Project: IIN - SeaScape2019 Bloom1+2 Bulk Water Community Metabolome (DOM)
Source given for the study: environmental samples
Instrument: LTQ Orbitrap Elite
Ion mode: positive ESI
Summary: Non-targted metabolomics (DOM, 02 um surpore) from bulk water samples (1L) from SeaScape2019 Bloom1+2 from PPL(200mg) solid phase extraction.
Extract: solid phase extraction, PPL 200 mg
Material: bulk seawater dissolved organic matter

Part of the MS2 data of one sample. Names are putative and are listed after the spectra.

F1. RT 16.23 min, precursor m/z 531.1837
69.0695; 10 [C5H9+] | 87.0436; 7 [C4H7O2+] | 149.0230; 100 [C8H5O3+] | 189.0539; 5 [C11H9O3+] | 207.0647; 11 [C11H11O4+] | 217.0853; 16 [C13H13O3+] | 235.0959; 66 [C13H15O4+] | 365.1589; 7 [C19H25O7+] | 383.1115; 37 [C21H19O7+] | 401.1220; 44 [C21H21O8+] | 441.1535; 35 [C24H25O8+]
F2. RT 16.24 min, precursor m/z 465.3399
57.0332; 100 [C3H5O+] | 59.0488; 45 [C3H7O+] | 81.0695; 19 [C6H9+] | 97.0644; 14 [C6H9O+] | 99.0801; 47 [C6H11O+] | 101.0959; 7 [C6H13O+] | 115.0750; 80 [C6H11O2+] | 117.0906; 29 [C6H13O2+] | 135.1163; 5 [C10H15+] | 157.1219; 99 [C9H17O2+] | 175.1324; 5 [C9H19O3+]
F3. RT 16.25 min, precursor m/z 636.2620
149.0232; 18 [C8H5O3+] | 189.0547; 10 [C11H9O3+] | 193.0492; 9 [C10H9O4+] | 207.0648; 14 [C11H11O4+] | 253.1066; 12 [C13H17O5+] | 269.0652; 8 [C12H13O7+] | 293.1379; 100 [C16H21O5+] | 295.1176; 17 [C15H19O6+] | 309.0964; 44 [C15H17O7+] | 355.0804; 10 [C19H15O7+] | 385.0908; 4 [C20H17O8+] | 441.1546; 10
F4. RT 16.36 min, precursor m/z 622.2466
59.0492; 4 [C3H7O+] | 117.0542; 65 [C5H9O3+] | 149.0228; 42 [C8H5O3+] | 163.0385; 24 [C9H7O3+] | 193.0491; 39 [C10H9O4+] | 199.0751; 13 [C13H11O2+] | 217.0849; 13 [C13H13O3+] | 253.1065; 9 [C13H17O5+] | 255.0851; 4 [C12H15O6+] | 261.1119; 7 [C15H17O4+] | 277.1664; 4 | 279.1219; 92 [C15H19O5+] | 283.0812; 15 [C13H15O7+] | 309.0959; 100 [C15H17O7+] | 341.0641; 19 [C18H13O7+] | 385.0908; 62 [C20H17O8+] | 403.0981; 11 | 415.1354; 4 | 417.1146; 13 | 427.1354; 5 | 429.1163; 17 [C22H21O9+] | 443.1313; 5 [C23H23O9+] | 471.1635; 37 [C25H27O9+] | 501.1398; 10 | 543.1840; 4 [C28H31O11+]
F5. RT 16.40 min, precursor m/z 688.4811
59.0489; 21 [C3H7O+] | 103.0751; 11 [C5H11O2+] | 117.0908; 10 [C6H13O2+] | 131.0701; 100 [C6H11O3+]
F6. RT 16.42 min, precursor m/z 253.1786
141.0544; 24 [C7H9O3+] | 179.1063; 7 [C11H15O2+] | 197.1168; 100 [C11H17O3+] | 253.1792; 10 [C15H25O3+ (precursor)]
F7. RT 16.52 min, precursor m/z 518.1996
69.0695; 5 [C5H9+] | 149.0230; 70 [C8H5O3+] | 184.0729; 15 [C9H12O4+•] | 185.0591; 4 [C12H9O2+] | 217.0852; 16 [C13H13O3+] | 235.0959; 79 [C13H15O4+] | 249.0751; 10 [C13H13O5+] | 267.0857; 6 [C13H15O6+] | 289.1428; 5 [C17H21O4+] | 335.1482; 32 [C18H23O6+] | 383.1116; 77 [C21H19O7+] | 401.1222; 100 [C21H21O8+]
F8. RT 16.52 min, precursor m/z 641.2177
351.1796; 3 [C19H27O6+] | 467.1317; 3 [C25H23O9+] | 525.1349; 45 [C25H26NaO11+] | 526.1334; 2 | 583.2130; 11 [C29H36NaO11+] | 641.2183; 100 [C31H38NaO13+ (precursor)]

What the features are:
F1 (531.1837): C27H31O11+; most likely C27H30O11 as [M+H]+. No structure assigned.
F2 (465.3399): Ion formula C24H49O8+; adduct and structure open. Likely class: Organooxygen compounds.
F3 (636.2620): C31H42NO13+; most likely C31H38O13 as [M+NH4]+. No structure assigned.
F4 (622.2466): C30H40NO13+; most likely C30H36O13 as [M+NH4]+. No structure assigned. Likely class: Carboxylic acids and derivatives.
F5 (688.4811): C33H70NO13+; most likely C33H66O13 as [M+NH4]+. No structure assigned. Likely class: Organooxygen compounds.
Candidates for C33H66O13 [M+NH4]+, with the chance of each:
- CC(O)COC(C)COC(C)COC(C)COC(C)COC(C)COC(C)COC(C)COC(C)COC(C)COC(C)C(=O)O (in silico) 0.10
- CC(O)COC(C)COC(C)COC(C)COC(C)COC(C)COC(C)COC(C)COC(C)COC(C)COCCC(=O)O 0.08
- other 0.82
F6 (253.1786): C15H25O3+; most likely C15H24O3 as [M+H]+. No structure assigned.
F7 (518.1996): Ion formula C26H32NO10+; adduct and structure open. Likely class: Benzene and substituted derivatives.
F8 (641.2177): C31H38NaO13+; most likely C31H38O13 as [M+Na]+. No structure assigned.
